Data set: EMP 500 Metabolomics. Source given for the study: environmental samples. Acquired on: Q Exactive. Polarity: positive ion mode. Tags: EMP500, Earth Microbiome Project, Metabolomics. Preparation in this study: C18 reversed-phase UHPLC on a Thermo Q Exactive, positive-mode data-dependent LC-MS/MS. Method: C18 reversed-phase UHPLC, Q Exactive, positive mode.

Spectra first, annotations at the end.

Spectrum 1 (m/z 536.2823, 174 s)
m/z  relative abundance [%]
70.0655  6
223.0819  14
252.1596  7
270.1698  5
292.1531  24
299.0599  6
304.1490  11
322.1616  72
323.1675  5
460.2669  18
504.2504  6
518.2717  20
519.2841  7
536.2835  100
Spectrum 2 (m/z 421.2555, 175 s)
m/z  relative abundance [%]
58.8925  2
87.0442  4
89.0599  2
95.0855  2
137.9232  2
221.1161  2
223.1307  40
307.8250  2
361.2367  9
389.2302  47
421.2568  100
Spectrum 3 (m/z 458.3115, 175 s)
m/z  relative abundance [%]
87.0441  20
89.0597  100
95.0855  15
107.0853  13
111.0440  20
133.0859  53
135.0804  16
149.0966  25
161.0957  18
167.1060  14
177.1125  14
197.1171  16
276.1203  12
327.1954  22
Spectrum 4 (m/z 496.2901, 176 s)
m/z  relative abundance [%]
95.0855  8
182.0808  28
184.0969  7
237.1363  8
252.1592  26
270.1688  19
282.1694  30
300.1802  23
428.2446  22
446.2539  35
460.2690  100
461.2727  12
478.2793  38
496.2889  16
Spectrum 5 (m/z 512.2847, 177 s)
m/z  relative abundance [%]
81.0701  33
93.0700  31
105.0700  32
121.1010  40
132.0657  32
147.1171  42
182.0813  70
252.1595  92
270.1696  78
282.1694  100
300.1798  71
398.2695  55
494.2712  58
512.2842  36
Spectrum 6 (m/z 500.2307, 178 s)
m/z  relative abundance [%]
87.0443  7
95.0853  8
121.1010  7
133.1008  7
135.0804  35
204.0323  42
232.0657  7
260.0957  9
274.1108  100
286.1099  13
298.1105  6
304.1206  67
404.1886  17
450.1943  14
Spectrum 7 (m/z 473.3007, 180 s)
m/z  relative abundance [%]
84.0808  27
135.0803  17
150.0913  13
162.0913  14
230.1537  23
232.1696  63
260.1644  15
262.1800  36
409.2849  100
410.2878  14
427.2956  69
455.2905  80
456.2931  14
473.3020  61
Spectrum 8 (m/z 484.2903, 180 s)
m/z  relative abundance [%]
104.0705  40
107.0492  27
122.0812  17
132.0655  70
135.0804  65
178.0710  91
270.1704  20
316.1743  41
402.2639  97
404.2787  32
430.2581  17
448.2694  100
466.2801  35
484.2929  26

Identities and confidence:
1 (536.2823): Likely formula C26H43NO9 ([M+Na]+, ion C26H43NNaO9+). (p = 0.97).
Peak formulas, by exact mass: m/z 70.0655 C4H8N+; m/z 223.0819 C8H15O7+; m/z 252.1596 C14H22NO3+; m/z 270.1698 C14H24NO4+; m/z 322.1616 C15H25NNaO5+; m/z 460.2669 C24H39NNaO6+; m/z 518.2717 C26H41NNaO8+; m/z 536.2835 C26H43NNaO9+ precursor
2 (421.2555): Likely formula C22H38O6 ([M+Na]+, ion C22H38NaO6+). (p = 0.94).
Peak formulas, by exact mass: m/z 87.0442 C4H7O2+; m/z 95.0855 C7H11+; m/z 223.1307 C11H20NaO3+; m/z 389.2302 C21H34NaO5+; m/z 421.2568 C22H38NaO6+ precursor
3 (458.3115): Likely formula C24H40O7 ([M+NH4]+, ion C24H44NO7+).
Peak formulas, by exact mass: m/z 87.0441 C4H7O2+; m/z 95.0855 C7H11+; m/z 107.0853 C8H11+; m/z 111.0440 C6H7O2+; m/z 135.0804 C9H11O+; m/z 149.0966 C10H13O+; m/z 161.0957 C11H13O+; m/z 167.1060 C10H15O2+; m/z 197.1171 C11H17O3+; m/z 327.1954 C21H27O3+
4 (496.2901): The ion is C26H42NO8+.
Peak formulas, by exact mass: m/z 95.0855 C7H11+; m/z 182.0808 C9H12NO3+; m/z 184.0969 C9H14NO3+; m/z 252.1592 C14H22NO3+; m/z 270.1688 C14H24NO4+; m/z 282.1694 C15H24NO4+; m/z 300.1802 C15H26NO5+; m/z 428.2446 C25H34NO5+; m/z 446.2539 C25H36NO6+; m/z 460.2690 C26H38NO6+; m/z 478.2793 C26H40NO7+; m/z 496.2889 C26H42NO8+ precursor
5 (512.2847): The ion is best explained as C26H42NO9+.
Peak formulas, by exact mass: m/z 81.0701 C6H9+; m/z 93.0700 C7H9+; m/z 105.0700 C8H9+; m/z 121.1010 C9H13+; m/z 132.0657 C5H10NO3+; m/z 147.1171 C11H15+; m/z 182.0813 C9H12NO3+; m/z 252.1595 C14H22NO3+; m/z 270.1696 C14H24NO4+; m/z 282.1694 C15H24NO4+; m/z 300.1798 C15H26NO5+; m/z 398.2695 C25H36NO3+; m/z 512.2842 C26H42NO9+ precursor
6 (500.2307): The ion is C24H38NO8S+.
Peak formulas, by exact mass: m/z 87.0443 C4H7O2+; m/z 95.0853 C7H11+; m/z 121.1010 C9H13+; m/z 133.1008 C10H13+; m/z 135.0804 C9H11O+; m/z 204.0323 C7H10NO4S+; m/z 260.0957 C11H18NO4S+; m/z 274.1108 C12H20NO4S+; m/z 286.1099 C13H20NO4S+; m/z 298.1105 C14H20NO4S+; m/z 304.1206 C13H22NO5S+; m/z 404.1886 C22H30NO4S+; m/z 450.1943 C23H32NO6S+
7 (473.3007): Likely formula C27H40N2O5 ([M+H]+, ion C27H41N2O5+). (p = 0.83).
Peak formulas, by exact mass: m/z 84.0808 C5H10N+; m/z 135.0803 C9H11O+; m/z 150.0913 C9H12NO+; m/z 162.0913 C10H12NO+; m/z 230.1537 C15H20NO+; m/z 232.1696 C15H22NO+; m/z 260.1644 C16H22NO2+; m/z 262.1800 C16H24NO2+; m/z 409.2849 C26H37N2O2+; m/z 427.2956 C26H39N2O3+; m/z 455.2905 C27H39N2O4+; m/z 473.3020 C27H41N2O5+ precursor
8 (484.2903): The ion is C25H42NO8+.
Peak formulas, by exact mass: m/z 104.0705 C4H10NO2+; m/z 107.0492 C7H7O+; m/z 122.0812 C4H12NO3+; m/z 132.0655 C5H10NO3+; m/z 135.0804 C9H11O+; m/z 178.0710 C6H12NO5+; m/z 270.1704 C14H24NO4+; m/z 316.1743 C15H26NO6+; m/z 402.2639 C24H36NO4+; m/z 404.2787 C24H38NO4+; m/z 430.2581 C25H36NO5+; m/z 448.2694 C25H38NO6+; m/z 466.2801 C25H40NO7+; m/z 484.2929 C25H42NO8+ precursor
